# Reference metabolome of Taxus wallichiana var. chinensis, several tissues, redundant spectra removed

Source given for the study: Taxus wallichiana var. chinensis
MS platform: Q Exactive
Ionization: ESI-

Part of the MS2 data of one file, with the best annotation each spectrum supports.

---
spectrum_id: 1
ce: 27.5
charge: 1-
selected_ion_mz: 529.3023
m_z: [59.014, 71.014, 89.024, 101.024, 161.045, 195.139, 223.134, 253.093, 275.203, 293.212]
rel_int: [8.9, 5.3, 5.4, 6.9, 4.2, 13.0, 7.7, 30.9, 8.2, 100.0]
ann: ["C2H3O2-", "C3H3O2-", "C3H5O3-", "C4H5O3-", "C6H9O5-", "C12H19O2-", "C13H19O3-", "C9H17O8-", "C18H27O2-", "C18H29O3-"]
Assignment: Ion formula C27H45O10-; adduct and structure open. Class: Fatty Acyls.

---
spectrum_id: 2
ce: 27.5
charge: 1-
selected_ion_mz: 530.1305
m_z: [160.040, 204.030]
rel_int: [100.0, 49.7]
ann: ["C9H6NO2-", "C10H6NO4-"]
Assignment: C25H24NO12- fits the precursor and fragments; [M-H]- of C25H25NO12. Structure not assigned.

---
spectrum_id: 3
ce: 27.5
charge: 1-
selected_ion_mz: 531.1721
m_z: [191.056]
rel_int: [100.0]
ann: ["C7H11O6-"]
Assignment: Ion formula C23H31O14-; adduct and structure open.

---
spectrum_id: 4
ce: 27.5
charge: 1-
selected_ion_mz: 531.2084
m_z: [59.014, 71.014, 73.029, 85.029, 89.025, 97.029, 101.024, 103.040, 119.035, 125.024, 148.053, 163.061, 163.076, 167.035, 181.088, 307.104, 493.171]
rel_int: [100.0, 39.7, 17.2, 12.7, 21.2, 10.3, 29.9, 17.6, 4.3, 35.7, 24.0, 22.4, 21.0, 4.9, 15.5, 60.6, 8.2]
ann: ["C2H3O2-", "C3H3O2-", "C3H5O2-", "C4H5O2-", "C3H5O3-", "C5H5O2-", "C4H5O3-", "C4H7O3-", "C4H7O4-", "C6H5O3-", "C9H8O2-•", "C6H11O5-", "C10H11O2-", "C8H7O4-", "C10H13O3-", "C12H19O9-", null]
Assignment: Ion formula C24H35O13-; adduct and structure open.

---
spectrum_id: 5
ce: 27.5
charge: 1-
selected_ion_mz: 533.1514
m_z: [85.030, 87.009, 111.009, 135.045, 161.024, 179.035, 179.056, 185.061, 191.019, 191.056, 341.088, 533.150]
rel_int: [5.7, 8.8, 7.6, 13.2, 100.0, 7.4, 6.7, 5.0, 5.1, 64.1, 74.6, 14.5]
ann: ["C4H5O2-", "C3H3O3-", "C5H3O3-", "C8H7O2-", "C9H5O3-", "C9H7O4-", "C6H11O6-", "C12H9O2-", "C6H7O7-", "C7H11O6-", "C15H17O9-", "C22H29O15- (precursor)"]
Assignment: Ion formula C22H29O15-; adduct and structure open.

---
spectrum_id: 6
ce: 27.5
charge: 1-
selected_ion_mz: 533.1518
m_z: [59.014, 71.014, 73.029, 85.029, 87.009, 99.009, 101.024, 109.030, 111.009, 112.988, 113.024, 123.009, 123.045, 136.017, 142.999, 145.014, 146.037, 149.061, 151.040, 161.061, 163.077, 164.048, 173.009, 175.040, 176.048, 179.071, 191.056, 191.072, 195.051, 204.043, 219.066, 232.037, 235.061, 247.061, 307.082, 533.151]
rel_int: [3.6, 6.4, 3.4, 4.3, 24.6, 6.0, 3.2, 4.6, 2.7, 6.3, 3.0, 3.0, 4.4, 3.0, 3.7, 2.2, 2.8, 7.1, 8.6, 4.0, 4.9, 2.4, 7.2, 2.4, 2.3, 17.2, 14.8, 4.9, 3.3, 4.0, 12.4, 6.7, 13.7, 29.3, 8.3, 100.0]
ann: ["C2H3O2-", "C3H3O2-", "C3H5O2-", "C4H5O2-", "C3H3O3-", "C4H3O3-", "C4H5O3-", "C6H5O2-", "C5H3O3-", "C4HO4-", "C5H5O3-", null, "C7H7O2-", "C7H4O3-•", "C5H3O5-", "C5H5O5-", null, "C9H9O2-", "C8H7O3-", "C10H9O2-", "C10H11O2-", null, "C6H5O6-", "C10H7O3-", null, "C10H11O3-", "C7H11O6-", "C11H11O3-", "C6H11O7-", "C11H8O4-•", "C12H11O4-", "C12H8O5-•", "C12H11O5-", "C13H11O5-", "C15H15O7-", "C22H29O15- (precursor)"]
Assignment: Tentative composition C22H29O15-.

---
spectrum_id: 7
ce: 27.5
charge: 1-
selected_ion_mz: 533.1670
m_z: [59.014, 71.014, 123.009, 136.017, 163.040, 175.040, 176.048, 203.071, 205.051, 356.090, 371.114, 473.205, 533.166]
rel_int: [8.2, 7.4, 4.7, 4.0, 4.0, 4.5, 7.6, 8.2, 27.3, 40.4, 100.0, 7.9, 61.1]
ann: ["C2H3O2-", "C3H3O2-", null, null, "C9H7O3-", "C10H7O3-", null, "C12H11O3-", "C11H9O4-", "C19H16O7-•", "C20H19O7-", null, "C26H29O12- (precursor)"]
Assignment: Likely formula C26H30O12 ([M-H]-, ion C26H29O12-).

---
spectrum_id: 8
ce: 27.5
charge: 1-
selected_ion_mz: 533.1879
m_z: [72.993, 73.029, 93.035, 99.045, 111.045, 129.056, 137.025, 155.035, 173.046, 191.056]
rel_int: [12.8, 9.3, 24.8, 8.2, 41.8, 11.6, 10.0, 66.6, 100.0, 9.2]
ann: ["C2HO3-", "C3H5O2-", "C6H5O-", "C5H7O2-", "C6H7O2-", "C6H9O3-", "C7H5O3-", "C7H7O4-", "C7H9O5-", "C7H11O6-"]
Assignment: Tentative composition C23H33O14-.

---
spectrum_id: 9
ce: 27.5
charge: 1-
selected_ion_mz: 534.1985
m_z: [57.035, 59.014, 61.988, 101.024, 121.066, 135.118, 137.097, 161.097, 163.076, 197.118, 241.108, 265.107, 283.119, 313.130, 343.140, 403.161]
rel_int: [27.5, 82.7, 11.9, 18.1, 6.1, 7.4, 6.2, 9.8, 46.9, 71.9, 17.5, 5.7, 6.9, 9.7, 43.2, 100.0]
ann: ["C3H5O-", "C2H3O2-", null, "C4H5O3-", "C8H9O-", "C10H15-", "C9H13O-", "C11H13O-", "C10H11O2-", "C11H17O3-", "C12H17O5-", null, "C14H19O6-", "C15H21O7-", "C16H23O8-", "C18H27O10-"]
Assignment: Tentative composition C26H32NO11-.

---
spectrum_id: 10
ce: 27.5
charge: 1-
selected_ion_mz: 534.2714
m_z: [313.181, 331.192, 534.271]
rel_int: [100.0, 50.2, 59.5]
ann: ["C20H25O3-", "C20H27O4-", "C28H40NO9- (precursor)"]
Assignment: Likely formula C28H41NO9 ([M-H]-, ion C28H40NO9-).

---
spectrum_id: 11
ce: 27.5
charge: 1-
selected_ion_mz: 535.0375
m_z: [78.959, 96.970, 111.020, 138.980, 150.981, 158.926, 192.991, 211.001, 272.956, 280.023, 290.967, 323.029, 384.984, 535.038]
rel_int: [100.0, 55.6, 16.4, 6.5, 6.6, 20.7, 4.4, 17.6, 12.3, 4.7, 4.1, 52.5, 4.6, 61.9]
ann: ["O3P-", "H2O4P-", "C4H3N2O2-", "C2H4O5P-", "C3H4O5P-", null, "C5H6O6P-", "C5H8O7P-", null, "C8H11NO8P-", null, "C9H12N2O9P-", "C9H11N2O11P2-", "C14H21N2O16P2- (precursor)"]
Assignment: Neutral formula C14H22N2O16P2 ([M-H]-); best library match UDP-xylose, SMILES O=c1ccn(C2OC(COP(=O)(O)OP(=O)(O)OC3OCC(O)C(O)C3O)C(O)C2O)c(=O)[nH]1. No standard was run, so an isomer is possible. Class: Nucleosides, nucleotides, and analogues > Pyrimidine nucleotides.

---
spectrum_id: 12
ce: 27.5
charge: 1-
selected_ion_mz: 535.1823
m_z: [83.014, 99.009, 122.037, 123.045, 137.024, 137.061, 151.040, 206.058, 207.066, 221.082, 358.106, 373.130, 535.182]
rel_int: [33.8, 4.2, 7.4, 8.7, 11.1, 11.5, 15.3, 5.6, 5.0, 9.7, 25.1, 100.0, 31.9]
ann: ["C4H3O2-", "C4H3O3-", null, "C7H7O2-", "C7H5O3-", "C8H9O2-", "C8H7O3-", null, "C11H11O4-", "C12H13O4-", "C19H18O7-•", "C20H21O7-", "C26H31O12- (precursor)"]
Assignment: Likely formula C26H32O12 ([M-H]-, ion C26H31O12-).
